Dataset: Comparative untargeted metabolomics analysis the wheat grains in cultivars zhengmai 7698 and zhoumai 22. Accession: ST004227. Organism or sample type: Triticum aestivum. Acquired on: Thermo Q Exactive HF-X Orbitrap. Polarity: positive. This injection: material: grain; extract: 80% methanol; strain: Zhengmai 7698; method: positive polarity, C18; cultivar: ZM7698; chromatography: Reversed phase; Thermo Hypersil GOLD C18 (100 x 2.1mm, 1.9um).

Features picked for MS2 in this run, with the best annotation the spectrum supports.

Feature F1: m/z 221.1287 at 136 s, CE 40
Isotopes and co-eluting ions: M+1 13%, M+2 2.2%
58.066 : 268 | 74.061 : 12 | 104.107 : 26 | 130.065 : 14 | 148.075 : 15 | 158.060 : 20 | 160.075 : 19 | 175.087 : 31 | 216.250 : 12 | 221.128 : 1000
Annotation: C12H17N2O2+; most likely C12H16N2O2 as [M+H]+. No structure assigned.
Chance of each structure for C12H16N2O2 [M+H]+: 46% O=c1cccc2n1CC1CC2CN(CO)C1 | 3% C[N+]1([O-])CC2CC(C1)c1cccc(=O)n1C2 | 51% something else
Peaks: 221.128: precursor | 175.087: C10H11N2O+ (C2H6O lost) | 160.075: C10H10NO+ (C2H7NO lost) | 158.060: C10H8NO+ (C2H9NO lost) | 148.075: C9H10NO+ (C3H7NO lost) | 130.065: C9H8N+ (C3H9NO2 lost) | 74.061: C3H8NO+ | 58.066: C3H8N+

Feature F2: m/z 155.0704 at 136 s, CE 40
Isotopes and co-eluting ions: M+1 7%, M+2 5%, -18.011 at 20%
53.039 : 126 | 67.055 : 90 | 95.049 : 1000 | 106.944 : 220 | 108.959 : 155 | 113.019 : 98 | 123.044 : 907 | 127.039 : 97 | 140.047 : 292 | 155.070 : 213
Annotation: Ion formula C8H11O3+; adduct and structure open. Possibly formed in the source.
Peaks: 155.070: precursor | 140.047: C7H8O3+• | 127.039: C6H7O3+ (C2H4 lost) | 123.044: C7H7O2+ (CH4O lost) | 95.049: C6H7O+ (C2H4O2 lost) | 67.055: C5H7+ (C3H4O3 lost) | 53.039: C4H5+

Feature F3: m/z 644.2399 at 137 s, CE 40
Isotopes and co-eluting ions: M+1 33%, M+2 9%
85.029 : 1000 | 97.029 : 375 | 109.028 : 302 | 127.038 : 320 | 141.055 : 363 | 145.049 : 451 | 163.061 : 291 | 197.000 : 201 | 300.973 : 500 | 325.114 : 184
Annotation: C25H42NO18+; most likely C25H38O18 as [M+NH4]+. No structure assigned.
Chance of each structure for C25H38O18 [M+NH4]+: 7% COc1cc(O)ccc1OC1OC(COC2OC(COC3OC(CO)C(O)C(O)C3O)C(O)C(O)C2O)C(O)C(O)C1O | 7% COc1cc(OC2OC(COC3OC(COC4OC(CO)C(O)C(O)C4O)C(O)C(O)C3O)C(O)C(O)C2O)ccc1O | 6% COc1ccc(OC2OC(COC3OC(COC4OC(CO)C(O)C(O)C4O)C(O)C(O)C3O)C(O)C(O)C2O)cc1O | 80% something else
Peaks: 325.114: C12H21O10+ | 163.061: C6H11O5+ | 145.049: C6H9O4+ | 141.055: C7H9O3+ | 127.038: C6H7O3+ | 109.028: C6H5O2+ | 97.029: C5H5O2+ | 85.029: C4H5O2+

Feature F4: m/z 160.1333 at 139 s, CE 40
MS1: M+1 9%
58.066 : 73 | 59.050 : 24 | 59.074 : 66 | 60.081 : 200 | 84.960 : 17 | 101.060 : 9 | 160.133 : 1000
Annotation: Ion formula C8H18NO2+; adduct and structure open.
Peaks: 160.133: precursor | 101.060: C5H9O2+ (C3H9N lost) | 60.081: C3H10N+ | 59.050: C3H7O+ | 58.066: C3H8N+

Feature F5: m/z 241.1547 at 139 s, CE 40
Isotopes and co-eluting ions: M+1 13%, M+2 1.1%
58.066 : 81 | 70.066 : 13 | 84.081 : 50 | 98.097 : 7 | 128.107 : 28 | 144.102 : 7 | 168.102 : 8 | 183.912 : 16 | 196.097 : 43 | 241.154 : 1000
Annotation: Ion formula C12H21N2O3+; adduct and structure open. Class: Carboxylic acids and derivatives.
Chance of each structure: 30% N,N-dimethyl-prolyl-proline, C[N+]1(C)CCCC1C(=O)N1CCCC1C(=O)O as [M]+ | 3% CN(C)CCC=CC(=O)N1CCCC1C(=O)O as [M+H]+ (in silico) | 67% something else
Peaks: 241.154: precursor | 196.097: C10H14NO3+ (C2H7N lost) | 168.102: C9H14NO2+ (C3H7NO lost) | 144.102: C7H14NO2+ (C5H7NO lost) | 128.107: C7H14NO+ | 98.097: C6H12N+ | 84.081: C5H10N+ | 70.066: C4H8N+ | 58.066: C3H8N+

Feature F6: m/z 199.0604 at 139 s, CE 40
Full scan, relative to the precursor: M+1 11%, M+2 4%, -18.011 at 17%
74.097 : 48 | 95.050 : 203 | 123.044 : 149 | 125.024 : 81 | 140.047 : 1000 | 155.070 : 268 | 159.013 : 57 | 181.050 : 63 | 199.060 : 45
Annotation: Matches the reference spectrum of Syringic acid. Formula C9H10O5, ion [M+H]+, structure COc1cc(C(=O)O)cc(OC)c1O. Belongs to Benzenoids > Benzene and substituted derivatives.
Peaks: 199.060: precursor | 181.050: C9H9O4+ (H2O lost) | 155.070: C8H11O3+ (CO2 lost) | 140.047: C7H8O3+• | 125.024: C6H5O3+ (C3H6O2 lost) | 123.044: C7H7O2+ (C2H4O3 lost) | 95.050: C6H7O+

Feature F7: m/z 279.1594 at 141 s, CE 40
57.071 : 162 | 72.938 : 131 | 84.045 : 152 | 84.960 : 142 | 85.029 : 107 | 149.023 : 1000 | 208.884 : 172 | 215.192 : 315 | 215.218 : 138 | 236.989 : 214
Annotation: Ion formula C16H23O4+; adduct and structure open. Class: Benzene and substituted derivatives.
Chance of each structure for C16H22O4 [M+H]+: 26% Dibutyl phthalate, CCCCOC(=O)c1ccccc1C(=O)OCCCC | 4% Diisobutyl phthalate, CC(C)COC(=O)c1ccccc1C(=O)OCC(C)C | 4% Octyl hydrogen phthalate, CCCCCCCCOC(=O)c1ccccc1C(=O)O | 66% something else
Peaks: 149.023: C8H5O3+ | 85.029: C4H5O2+ | 57.071: C4H9+

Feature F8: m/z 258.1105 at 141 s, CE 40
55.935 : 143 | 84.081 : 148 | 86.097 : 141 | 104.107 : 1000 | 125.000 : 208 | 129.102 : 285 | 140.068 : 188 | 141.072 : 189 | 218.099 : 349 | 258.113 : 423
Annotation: Ion formula C8H21NO6P+; adduct and structure open. Class: Glycerophospholipids.
Peaks: 258.113: precursor | 125.000: C2H6O4P+ | 104.107: C5H14NO+ | 86.097: C5H12N+ | 84.081: C5H10N+

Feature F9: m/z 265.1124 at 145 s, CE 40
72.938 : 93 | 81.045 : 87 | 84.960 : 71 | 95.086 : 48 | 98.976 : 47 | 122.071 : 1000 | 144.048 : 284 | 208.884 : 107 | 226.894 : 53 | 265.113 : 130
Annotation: Ion formula C12H17N4OS+; adduct and structure open. Class: Diazines.
Peaks: 265.113: precursor | 144.048: C6H10NOS+ | 122.071: C6H8N3+ | 95.086: C7H11+ | 81.045: C4H5N2+

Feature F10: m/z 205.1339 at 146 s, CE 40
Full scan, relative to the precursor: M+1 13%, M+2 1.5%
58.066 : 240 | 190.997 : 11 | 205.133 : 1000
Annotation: C12H17N2O+; most likely C12H16N2O as [M+H]+. No structure assigned.
Chance of each structure for C12H16N2O [M+H]+: 49% N-Methylcytisine, CN1CC2CC(C1)c1cccc(=O)n1C2 | 51% something else
Peaks: 205.133: precursor | 58.066: C3H8N+

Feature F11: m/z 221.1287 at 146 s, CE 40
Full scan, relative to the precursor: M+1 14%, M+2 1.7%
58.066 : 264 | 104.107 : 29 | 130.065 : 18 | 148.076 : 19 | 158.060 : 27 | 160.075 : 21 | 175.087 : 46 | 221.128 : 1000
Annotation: C12H17N2O2+; most likely C12H16N2O2 as [M+H]+. No structure assigned.
Chance of each structure for C12H16N2O2 [M+H]+: 46% O=c1cccc2n1CC1CC2CN(CO)C1 | 3% C[N+]1([O-])CC2CC(C1)c1cccc(=O)n1C2 | 51% something else
Peaks: 221.128: precursor | 175.087: C10H11N2O+ (C2H6O lost) | 160.075: C10H10NO+ (C2H7NO lost) | 158.060: C10H8NO+ (C2H9NO lost) | 148.076: C9H10NO+ (C3H7NO lost) | 130.065: C9H8N+ (C3H9NO2 lost) | 58.066: C3H8N+

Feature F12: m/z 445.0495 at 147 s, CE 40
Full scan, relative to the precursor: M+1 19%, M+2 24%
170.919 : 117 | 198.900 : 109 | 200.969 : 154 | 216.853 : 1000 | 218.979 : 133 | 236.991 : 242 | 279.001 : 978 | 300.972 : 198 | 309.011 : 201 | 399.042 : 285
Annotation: Unassigned.

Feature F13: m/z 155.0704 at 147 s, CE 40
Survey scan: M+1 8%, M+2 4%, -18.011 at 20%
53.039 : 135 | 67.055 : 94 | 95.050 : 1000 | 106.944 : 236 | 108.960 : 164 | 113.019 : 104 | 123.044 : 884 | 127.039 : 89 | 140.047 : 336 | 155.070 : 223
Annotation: Ion formula C8H11O3+; adduct and structure open. Possibly formed in the source.
Peaks: 155.070: precursor | 140.047: C7H8O3+• | 127.039: C6H7O3+ (C2H4 lost) | 123.044: C7H7O2+ (CH4O lost) | 95.050: C6H7O+ (C2H4O2 lost) | 67.055: C5H7+ (C3H4O3 lost) | 53.039: C4H5+

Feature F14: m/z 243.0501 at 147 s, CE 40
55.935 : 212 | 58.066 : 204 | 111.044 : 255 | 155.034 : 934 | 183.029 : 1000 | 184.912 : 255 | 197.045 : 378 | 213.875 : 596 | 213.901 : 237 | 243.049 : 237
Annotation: Ion formula C10H11O7+; adduct and structure open.
Peaks: 243.049: precursor | 197.045: C9H9O5+ (CH2O2 lost) | 183.029: C8H7O5+ (C2H4O2 lost) | 155.034: C7H7O4+ (C3H4O3 lost) | 111.044: C6H7O2+

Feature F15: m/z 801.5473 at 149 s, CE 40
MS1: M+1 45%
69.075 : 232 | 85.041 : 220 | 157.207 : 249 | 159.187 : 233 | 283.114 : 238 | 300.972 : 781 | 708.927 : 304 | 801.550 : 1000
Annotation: Unassigned.

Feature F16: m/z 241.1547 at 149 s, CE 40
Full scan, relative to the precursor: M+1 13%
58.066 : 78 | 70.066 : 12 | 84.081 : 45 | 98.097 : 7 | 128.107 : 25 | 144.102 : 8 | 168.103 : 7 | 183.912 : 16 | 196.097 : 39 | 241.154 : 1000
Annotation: Ion formula C12H21N2O3+; adduct and structure open. Class: Carboxylic acids and derivatives.
Chance of each structure: 30% N,N-dimethyl-prolyl-proline, C[N+]1(C)CCCC1C(=O)N1CCCC1C(=O)O as [M]+ | 3% CN(C)CCC=CC(=O)N1CCCC1C(=O)O as [M+H]+ (in silico) | 67% something else
Peaks: 241.154: precursor | 196.097: C10H14NO3+ (C2H7N lost) | 168.103: C9H14NO2+ (C3H7NO lost) | 144.102: C7H14NO2+ (C5H7NO lost) | 128.107: C7H14NO+ | 98.097: C6H12N+ | 84.081: C5H10N+ | 70.066: C4H8N+ | 58.066: C3H8N+

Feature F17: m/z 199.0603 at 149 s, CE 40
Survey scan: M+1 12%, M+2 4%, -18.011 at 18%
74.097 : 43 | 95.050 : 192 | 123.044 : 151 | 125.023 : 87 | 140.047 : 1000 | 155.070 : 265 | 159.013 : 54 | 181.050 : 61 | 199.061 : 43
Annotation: C9H10O5, seen as [M+H]+. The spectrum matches Syringic acid, COc1cc(C(=O)O)cc(OC)c1O (MSI level 2). Regioisomers cannot be ruled out by MS2. Class: Benzene and substituted derivatives.
Peaks: 199.061: precursor | 181.050: C9H9O4+ (H2O lost) | 155.070: C8H11O3+ (CO2 lost) | 140.047: C7H8O3+• | 125.023: C6H5O3+ (C3H6O2 lost) | 123.044: C7H7O2+ (C2H4O3 lost) | 95.050: C6H7O+

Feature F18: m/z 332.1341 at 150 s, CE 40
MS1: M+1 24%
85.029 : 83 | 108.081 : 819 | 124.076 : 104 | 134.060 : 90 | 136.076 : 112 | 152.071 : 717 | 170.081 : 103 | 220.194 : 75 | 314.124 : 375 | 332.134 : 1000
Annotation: Ion formula C14H22NO8+; adduct and structure open. Class: Pyridines and derivatives.
Peaks: 332.134: precursor | 314.124: C14H20NO7+ (H2O lost) | 170.081: C8H12NO3+ | 152.071: C8H10NO2+ | 136.076: C8H10NO+ | 134.060: C8H8NO+ | 124.076: C7H10NO+ | 108.081: C7H10N+ | 85.029: C4H5O2+

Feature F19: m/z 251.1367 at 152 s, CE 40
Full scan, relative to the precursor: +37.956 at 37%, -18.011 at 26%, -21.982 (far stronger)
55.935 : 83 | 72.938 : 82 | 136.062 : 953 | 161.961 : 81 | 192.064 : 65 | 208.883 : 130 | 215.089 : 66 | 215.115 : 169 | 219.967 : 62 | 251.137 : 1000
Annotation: Ion formula C11H20N2NaO3+; adduct and structure open. Another ion of the same compound would help confirm this.
Peaks: 251.137: precursor | 192.064: C8H11NNaO3+ (C3H9N lost)

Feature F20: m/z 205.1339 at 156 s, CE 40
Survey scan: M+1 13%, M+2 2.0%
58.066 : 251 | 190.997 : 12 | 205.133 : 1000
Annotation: C12H17N2O+; most likely C12H16N2O as [M+H]+. No structure assigned.
Chance of each structure for C12H16N2O [M+H]+: 49% N-Methylcytisine, CN1CC2CC(C1)c1cccc(=O)n1C2 | 51% something else
Peaks: 205.133: precursor | 58.066: C3H8N+

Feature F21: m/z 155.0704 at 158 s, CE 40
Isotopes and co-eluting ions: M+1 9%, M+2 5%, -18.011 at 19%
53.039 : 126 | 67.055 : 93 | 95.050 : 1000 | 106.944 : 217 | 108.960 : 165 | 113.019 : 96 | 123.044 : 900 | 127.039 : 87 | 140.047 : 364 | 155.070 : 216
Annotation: Ion formula C8H11O3+; adduct and structure open. Possibly formed in the source.
Peaks: 155.070: precursor | 140.047: C7H8O3+• | 127.039: C6H7O3+ (C2H4 lost) | 123.044: C7H7O2+ (CH4O lost) | 95.050: C6H7O+ (C2H4O2 lost) | 67.055: C5H7+ (C3H4O3 lost) | 53.039: C4H5+

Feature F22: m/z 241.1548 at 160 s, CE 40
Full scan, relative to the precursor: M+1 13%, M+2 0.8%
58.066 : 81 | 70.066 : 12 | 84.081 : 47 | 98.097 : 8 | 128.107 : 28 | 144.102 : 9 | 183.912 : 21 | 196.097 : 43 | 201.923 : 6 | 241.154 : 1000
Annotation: Ion formula C12H21N2O3+; adduct and structure open. Class: Carboxylic acids and derivatives.
Chance of each structure: 30% N,N-dimethyl-prolyl-proline, C[N+]1(C)CCCC1C(=O)N1CCCC1C(=O)O as [M]+ | 3% CN(C)CCC=CC(=O)N1CCCC1C(=O)O as [M+H]+ (in silico) | 67% something else
Peaks: 241.154: precursor | 196.097: C10H14NO3+ (C2H7N lost) | 144.102: C7H14NO2+ (C5H7NO lost) | 128.107: C7H14NO+ | 98.097: C6H12N+ | 84.081: C5H10N+ | 70.066: C4H8N+ | 58.066: C3H8N+

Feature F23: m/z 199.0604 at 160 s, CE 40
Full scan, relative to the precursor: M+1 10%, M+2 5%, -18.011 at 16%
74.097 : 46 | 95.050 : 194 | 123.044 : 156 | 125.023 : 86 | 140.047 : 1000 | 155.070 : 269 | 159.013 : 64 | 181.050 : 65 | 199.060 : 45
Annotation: Neutral formula C9H10O5 ([M+H]+); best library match Syringic acid, SMILES COc1cc(C(=O)O)cc(OC)c1O. Compound class: Benzenoids / Benzene and substituted derivatives.
Peaks: 199.060: precursor | 181.050: C9H9O4+ (H2O lost) | 155.070: C8H11O3+ (CO2 lost) | 140.047: C7H8O3+• | 125.023: C6H5O3+ (C3H6O2 lost) | 123.044: C7H7O2+ (C2H4O3 lost) | 95.050: C6H7O+

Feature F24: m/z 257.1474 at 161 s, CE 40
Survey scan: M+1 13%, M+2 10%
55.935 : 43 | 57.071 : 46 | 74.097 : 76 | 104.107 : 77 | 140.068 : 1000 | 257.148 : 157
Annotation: Ion formula C10H22N2NaO4+; adduct and structure open.
Peaks: 257.148: precursor | 140.068: C5H11NNaO2+ | 104.107: C5H14NO+ | 74.097: C4H12N+ | 57.071: C4H9+

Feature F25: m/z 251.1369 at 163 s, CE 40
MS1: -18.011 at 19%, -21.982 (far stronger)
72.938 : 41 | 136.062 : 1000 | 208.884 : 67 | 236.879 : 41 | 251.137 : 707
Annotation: Ion formula C11H20N2NaO3+; adduct and structure open. Another ion of the same compound would help confirm this.

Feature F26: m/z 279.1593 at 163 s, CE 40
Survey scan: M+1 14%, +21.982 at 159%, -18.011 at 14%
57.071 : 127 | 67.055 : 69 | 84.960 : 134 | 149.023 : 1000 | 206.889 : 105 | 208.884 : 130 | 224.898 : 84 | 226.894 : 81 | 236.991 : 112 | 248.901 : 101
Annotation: Ion formula C16H23O4+; adduct and structure open. Class: Benzene and substituted derivatives.
Chance of each structure for C16H22O4 [M+H]+: 9% Octyl hydrogen phthalate, CCCCCCCCOC(=O)c1ccccc1C(=O)O | 7% Diisobutyl phthalate, CC(C)COC(=O)c1ccccc1C(=O)OCC(C)C | 6% Dibutyl phthalate, CCCCOC(=O)c1ccccc1C(=O)OCCCC | 78% something else
Peaks: 149.023: C8H5O3+ | 67.055: C5H7+ | 57.071: C4H9+

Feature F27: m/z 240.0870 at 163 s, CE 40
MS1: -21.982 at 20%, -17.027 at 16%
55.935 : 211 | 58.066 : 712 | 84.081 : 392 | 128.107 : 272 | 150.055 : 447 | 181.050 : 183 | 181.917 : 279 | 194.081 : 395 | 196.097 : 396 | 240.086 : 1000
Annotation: Best ion formula, uncertain: C11H14NO5+.
Peaks: 240.086: precursor | 196.097: C10H14NO3+ (CO2 lost) | 194.081: C10H12NO3+ (CH2O2 lost) | 181.050: C9H9O4+ (C2H5NO lost) | 150.055: C8H8NO2+ (C3H6O3 lost) | 84.081: C5H10N+ | 58.066: C3H8N+

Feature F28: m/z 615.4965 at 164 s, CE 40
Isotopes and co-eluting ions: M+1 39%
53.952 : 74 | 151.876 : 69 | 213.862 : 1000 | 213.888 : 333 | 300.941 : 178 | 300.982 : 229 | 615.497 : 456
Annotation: Unassigned.

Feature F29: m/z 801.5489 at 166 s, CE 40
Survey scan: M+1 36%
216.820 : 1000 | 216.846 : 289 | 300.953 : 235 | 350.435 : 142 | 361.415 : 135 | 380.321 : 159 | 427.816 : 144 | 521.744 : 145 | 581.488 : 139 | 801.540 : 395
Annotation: No annotation.

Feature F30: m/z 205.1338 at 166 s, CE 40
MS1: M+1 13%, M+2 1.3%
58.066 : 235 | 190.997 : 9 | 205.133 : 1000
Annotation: C12H17N2O+; most likely C12H16N2O as [M+H]+. No structure assigned.
Chance of each structure for C12H16N2O [M+H]+: 49% N-Methylcytisine, CN1CC2CC(C1)c1cccc(=O)n1C2 | 51% something else
Peaks: 205.133: precursor | 58.066: C3H8N+

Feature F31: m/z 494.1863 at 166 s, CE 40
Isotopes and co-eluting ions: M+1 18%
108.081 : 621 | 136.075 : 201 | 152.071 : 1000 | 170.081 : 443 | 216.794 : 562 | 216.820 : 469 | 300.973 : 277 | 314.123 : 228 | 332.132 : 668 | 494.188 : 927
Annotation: C20H32NO13+; most likely C20H31NO13 as [M+H]+. No structure assigned. Class: Pyridines and derivatives.
Chance of each structure for C20H31NO13 [M+H]+: 10% Cc1ncc(COC2OC(CO)C(OC3OC(CO)C(O)C(O)C3O)C(O)C2O)c(CO)c1O | 6% Cc1ncc(COC2(COC3(CO)OC(CO)C(O)C3O)OC(CO)C(O)C2O)c(CO)c1O | 5% Cc1ncc(CO)c(COC2OC(COC3OC(CO)C(O)C(O)C3O)C(O)C(O)C2O)c1O | 5% Cc1ncc(COC2OC(CO)C(O)C(O)C2O)c(COC2OC(CO)C(O)C(O)C2O)c1O (in silico) | 74% something else
Peaks: 494.188: precursor | 314.123: C14H20NO7+ | 170.081: C8H12NO3+ | 152.071: C8H10NO2+ | 136.075: C8H10NO+ | 108.081: C7H10N+

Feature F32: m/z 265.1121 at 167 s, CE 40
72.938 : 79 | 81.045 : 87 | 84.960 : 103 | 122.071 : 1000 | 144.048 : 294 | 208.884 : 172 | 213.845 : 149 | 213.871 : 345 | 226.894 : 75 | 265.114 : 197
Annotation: Ion formula C12H17N4OS+; adduct and structure open. Class: Diazines.
Peaks: 265.114: precursor | 144.048: C6H10NOS+ | 122.071: C6H8N3+ | 81.045: C4H5N2+

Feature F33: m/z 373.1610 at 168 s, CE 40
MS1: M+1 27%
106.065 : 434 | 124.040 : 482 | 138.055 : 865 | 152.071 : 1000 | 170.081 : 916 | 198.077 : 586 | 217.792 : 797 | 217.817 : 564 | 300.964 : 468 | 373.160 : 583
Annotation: Ion formula C16H25N2O8+; adduct and structure open.
Peaks: 373.160: precursor | 198.077: C9H12NO4+ | 170.081: C8H12NO3+ | 152.071: C8H10NO2+ | 138.055: C7H8NO2+ | 124.040: C6H6NO2+ | 106.065: C7H8N+

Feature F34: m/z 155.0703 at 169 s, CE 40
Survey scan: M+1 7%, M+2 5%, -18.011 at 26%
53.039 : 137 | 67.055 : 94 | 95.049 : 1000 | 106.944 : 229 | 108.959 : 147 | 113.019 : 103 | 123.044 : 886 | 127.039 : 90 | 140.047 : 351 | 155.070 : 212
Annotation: Ion formula C8H11O3+; adduct and structure open. Possibly formed in the source.
Peaks: 155.070: precursor | 140.047: C7H8O3+• | 127.039: C6H7O3+ (C2H4 lost) | 123.044: C7H7O2+ (CH4O lost) | 95.049: C6H7O+ (C2H4O2 lost) | 67.055: C5H7+ (C3H4O3 lost) | 53.039: C4H5+

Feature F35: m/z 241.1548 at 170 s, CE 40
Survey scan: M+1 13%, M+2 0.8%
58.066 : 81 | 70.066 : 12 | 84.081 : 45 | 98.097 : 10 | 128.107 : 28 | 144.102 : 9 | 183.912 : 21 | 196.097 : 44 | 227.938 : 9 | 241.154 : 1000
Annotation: Ion formula C12H21N2O3+; adduct and structure open. Class: Carboxylic acids and derivatives.
Chance of each structure: 30% N,N-dimethyl-prolyl-proline, C[N+]1(C)CCCC1C(=O)N1CCCC1C(=O)O as [M]+ | 3% CN(C)CCC=CC(=O)N1CCCC1C(=O)O as [M+H]+ (in silico) | 67% something else
Peaks: 241.154: precursor | 196.097: C10H14NO3+ (C2H7N lost) | 144.102: C7H14NO2+ (C5H7NO lost) | 128.107: C7H14NO+ | 98.097: C6H12N+ | 84.081: C5H10N+ | 70.066: C4H8N+ | 58.066: C3H8N+

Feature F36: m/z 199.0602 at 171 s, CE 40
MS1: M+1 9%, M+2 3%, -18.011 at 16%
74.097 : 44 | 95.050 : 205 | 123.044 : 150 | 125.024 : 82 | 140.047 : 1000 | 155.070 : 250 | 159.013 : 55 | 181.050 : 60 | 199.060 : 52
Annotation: Putatively Syringic acid (C9H10O5, [M+H]+): COc1cc(C(=O)O)cc(OC)c1O Stereochemistry is not determined. Class: Benzenoids / Benzene and substituted derivatives.
Peaks: 199.060: precursor | 181.050: C9H9O4+ (H2O lost) | 155.070: C8H11O3+ (CO2 lost) | 140.047: C7H8O3+• | 125.024: C6H5O3+ (C3H6O2 lost) | 123.044: C7H7O2+ (C2H4O3 lost) | 95.050: C6H7O+

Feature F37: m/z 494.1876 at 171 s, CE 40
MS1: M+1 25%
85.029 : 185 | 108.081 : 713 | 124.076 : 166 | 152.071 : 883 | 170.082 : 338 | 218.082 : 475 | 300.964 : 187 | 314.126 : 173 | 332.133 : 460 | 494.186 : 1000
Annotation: C20H32NO13+; most likely C20H31NO13 as [M+H]+. No structure assigned. Class: Pyridines and derivatives.
Chance of each structure for C20H31NO13 [M+H]+: 10% Cc1ncc(COC2OC(CO)C(OC3OC(CO)C(O)C(O)C3O)C(O)C2O)c(CO)c1O | 6% Cc1ncc(COC2(COC3(CO)OC(CO)C(O)C3O)OC(CO)C(O)C2O)c(CO)c1O | 5% Cc1ncc(CO)c(COC2OC(COC3OC(CO)C(O)C(O)C3O)C(O)C(O)C2O)c1O | 5% Cc1ncc(COC2OC(CO)C(O)C(O)C2O)c(COC2OC(CO)C(O)C(O)C2O)c1O (in silico) | 74% something else
Peaks: 494.186: precursor | 218.082: C12H12NO3+ | 170.082: C8H12NO3+ | 152.071: C8H10NO2+ | 124.076: C7H10NO+ | 108.081: C7H10N+ | 85.029: C4H5O2+

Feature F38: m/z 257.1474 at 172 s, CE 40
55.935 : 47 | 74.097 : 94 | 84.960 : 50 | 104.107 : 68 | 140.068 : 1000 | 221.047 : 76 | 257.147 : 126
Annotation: Ion formula C10H22N2NaO4+; adduct and structure open.
Peaks: 257.147: precursor | 140.068: C5H11NNaO2+ | 104.107: C5H14NO+ | 74.097: C4H12N+
